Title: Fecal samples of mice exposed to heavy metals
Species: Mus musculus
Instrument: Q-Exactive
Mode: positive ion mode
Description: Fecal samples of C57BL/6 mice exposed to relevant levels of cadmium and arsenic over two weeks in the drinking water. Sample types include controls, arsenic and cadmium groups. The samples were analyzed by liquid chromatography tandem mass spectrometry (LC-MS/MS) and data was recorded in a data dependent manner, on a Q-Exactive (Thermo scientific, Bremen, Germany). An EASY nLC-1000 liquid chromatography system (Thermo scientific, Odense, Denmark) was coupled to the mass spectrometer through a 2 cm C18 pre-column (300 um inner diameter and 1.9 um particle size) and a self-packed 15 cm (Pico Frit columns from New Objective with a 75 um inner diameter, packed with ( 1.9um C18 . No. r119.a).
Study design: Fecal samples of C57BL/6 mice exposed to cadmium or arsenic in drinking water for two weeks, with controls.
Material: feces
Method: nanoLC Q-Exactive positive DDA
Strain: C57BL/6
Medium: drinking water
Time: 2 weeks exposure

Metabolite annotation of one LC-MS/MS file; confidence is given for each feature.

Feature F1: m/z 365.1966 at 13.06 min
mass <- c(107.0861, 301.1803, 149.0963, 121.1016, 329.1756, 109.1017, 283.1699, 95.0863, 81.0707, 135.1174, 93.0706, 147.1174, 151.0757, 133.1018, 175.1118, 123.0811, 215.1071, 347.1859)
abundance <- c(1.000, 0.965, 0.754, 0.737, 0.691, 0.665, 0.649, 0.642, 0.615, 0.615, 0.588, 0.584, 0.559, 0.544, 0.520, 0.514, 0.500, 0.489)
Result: Likely formula C20H28O6 ([M+H]+, ion C20H29O6+).
Peak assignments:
m/z 81.0707 C6H9+
m/z 93.0706 C7H9+
m/z 95.0863 C7H11+
m/z 107.0861 C8H11+
m/z 109.1017 C8H13+
m/z 121.1016 C9H13+
m/z 123.0811 C8H11O+
m/z 133.1018 C10H13+
m/z 135.1174 C10H15+
m/z 147.1174 C11H15+
m/z 149.0963 C10H13O+
m/z 151.0757 C9H11O2+
m/z 175.1118 C12H15O+ (loss of C8H14O5)
m/z 215.1071 C14H15O2+ (loss of C6H14O4)
m/z 283.1699 C19H23O2+ (loss of CH6O4)
m/z 301.1803 C19H25O3+ (loss of CH2O2 + H2O)
m/z 329.1756 C20H25O4+ (loss of 2 H2O)
m/z 347.1859 C20H27O5+ (loss of H2O)

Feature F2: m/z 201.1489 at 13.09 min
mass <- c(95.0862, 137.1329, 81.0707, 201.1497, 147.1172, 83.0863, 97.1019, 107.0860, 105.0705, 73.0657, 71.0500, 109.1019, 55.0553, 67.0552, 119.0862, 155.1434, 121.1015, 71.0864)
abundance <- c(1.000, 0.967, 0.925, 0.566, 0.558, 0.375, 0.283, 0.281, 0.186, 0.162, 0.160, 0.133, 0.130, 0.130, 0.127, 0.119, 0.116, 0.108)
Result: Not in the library, but it fragments like FA 12:2;O2 offset by -27.9949 = -CO. Likely C11H20O3, observed as [M+H]+. The formula is firmer than the structure.
Peak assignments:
m/z 55.0553 C4H7+ (loss of C7H14O3)
m/z 67.0552 C5H7+ (loss of C6H14O3)
m/z 71.0500 C4H7O+ (loss of C7H14O2)
m/z 71.0864 C5H11+ (loss of C6H10O3)
m/z 73.0657 C4H9O+ (loss of C7H12O2)
m/z 81.0707 C6H9+ (loss of C5H12O3)
m/z 83.0863 C6H11+ (loss of C5H10O3)
m/z 95.0862 C7H11+ (loss of C4H10O3)
m/z 105.0705 C8H9+ (loss of C3H12O3)
m/z 107.0860 C8H11+ (loss of C3H10O3)
m/z 109.1019 C8H13+ (loss of C3H8O3)
m/z 119.0862 C9H11+ (loss of C2H10O3)
m/z 121.1015 C9H13+ (loss of C2H8O3)
m/z 137.1329 C10H17+ (loss of CH2O2 + H2O)
m/z 147.1172 C11H15+ (loss of 3 H2O)
m/z 155.1434 C10H19O+ (loss of CH2O2)
m/z 201.1497 precursor

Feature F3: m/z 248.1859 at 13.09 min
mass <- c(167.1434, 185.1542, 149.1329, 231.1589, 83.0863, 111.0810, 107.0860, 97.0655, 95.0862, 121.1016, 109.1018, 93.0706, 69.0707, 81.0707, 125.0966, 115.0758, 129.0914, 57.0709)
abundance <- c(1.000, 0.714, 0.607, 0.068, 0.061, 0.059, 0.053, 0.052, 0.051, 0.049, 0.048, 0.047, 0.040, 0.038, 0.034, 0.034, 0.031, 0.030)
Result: Likely formula C12H22O4 ([M+NH4]+, ion C12H26NO4+).
Peak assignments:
m/z 69.0707 C5H9+ (loss of C7H17NO4)
m/z 83.0863 C6H11+ (loss of C6H15NO4)
m/z 93.0706 C7H9+ (loss of C5H17NO4)
m/z 95.0862 C7H11+ (loss of C5H15NO4)
m/z 97.0655 C6H9O+ (loss of C6H17NO3)
m/z 107.0860 C8H11+ (loss of C4H15NO4)
m/z 109.1018 C8H13+ (loss of C4H13NO4)
m/z 111.0810 C7H11O+ (loss of C5H15NO3)
m/z 121.1016 C9H13+ (loss of C3H13NO4)
m/z 149.1329 C11H17+ (loss of CH9NO4)
m/z 167.1434 C11H19O+ (loss of CH7NO3)
m/z 185.1542 C11H21O2+ (loss of CH5NO2)
m/z 231.1589 C12H23O4+ (loss of NH3)

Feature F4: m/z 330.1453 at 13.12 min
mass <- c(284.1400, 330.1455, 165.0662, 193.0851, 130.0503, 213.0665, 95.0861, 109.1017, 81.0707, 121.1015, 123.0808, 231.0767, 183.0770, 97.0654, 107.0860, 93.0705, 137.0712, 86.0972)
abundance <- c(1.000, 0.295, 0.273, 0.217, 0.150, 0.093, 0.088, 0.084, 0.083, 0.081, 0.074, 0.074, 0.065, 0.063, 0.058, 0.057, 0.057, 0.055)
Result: Likely formula C17H19N3O4 ([M+H]+, ion C17H20N3O4+).
Peak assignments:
m/z 81.0707 C6H9+
m/z 86.0972 C5H12N+
m/z 93.0705 C7H9+
m/z 95.0861 C7H11+
m/z 97.0654 C6H9O+
m/z 107.0860 C8H11+
m/z 109.1017 C8H13+
m/z 121.1015 C9H13+
m/z 123.0808 C8H11O+
m/z 130.0503 C5H8NO3+
m/z 137.0712 C7H9N2O+ (loss of C10H11NO3)
m/z 165.0662 C8H9N2O2+ (loss of C9H11NO2)
m/z 183.0770 C8H11N2O3+ (loss of C9H9NO)
m/z 193.0851 C9H11N3O2+•
m/z 213.0665 C12H9N2O2+ (loss of C5H11NO2)
m/z 231.0767 C12H11N2O3+ (loss of C5H9NO)
m/z 284.1400 C16H18N3O2+ (loss of CH2O2)
m/z 330.1455 precursor

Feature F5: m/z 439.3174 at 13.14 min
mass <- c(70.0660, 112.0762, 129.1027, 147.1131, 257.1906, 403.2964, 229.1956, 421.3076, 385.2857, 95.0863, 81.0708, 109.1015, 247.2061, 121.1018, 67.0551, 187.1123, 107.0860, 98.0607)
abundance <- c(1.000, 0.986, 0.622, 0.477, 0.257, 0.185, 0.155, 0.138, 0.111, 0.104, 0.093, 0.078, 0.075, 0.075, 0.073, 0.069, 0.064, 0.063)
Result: Ion formula probably C24H43N2O5+.
Peak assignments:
m/z 67.0551 C5H7+
m/z 70.0660 C4H8N+
m/z 81.0708 C6H9+
m/z 95.0863 C7H11+
m/z 98.0607 C5H8NO+
m/z 107.0860 C8H11+
m/z 109.1015 C8H13+
m/z 112.0762 C6H10NO+
m/z 121.1018 C9H13+
m/z 129.1027 C6H13N2O+
m/z 147.1131 C6H15N2O2+
m/z 187.1123 C13H15O+
m/z 229.1956 C17H25+
m/z 247.2061 C17H27O+ (loss of C7H16N2O4)
m/z 385.2857 C24H37N2O2+ (loss of 3 H2O)
m/z 403.2964 C24H39N2O3+ (loss of 2 H2O)
m/z 421.3076 C24H41N2O4+ (loss of H2O)
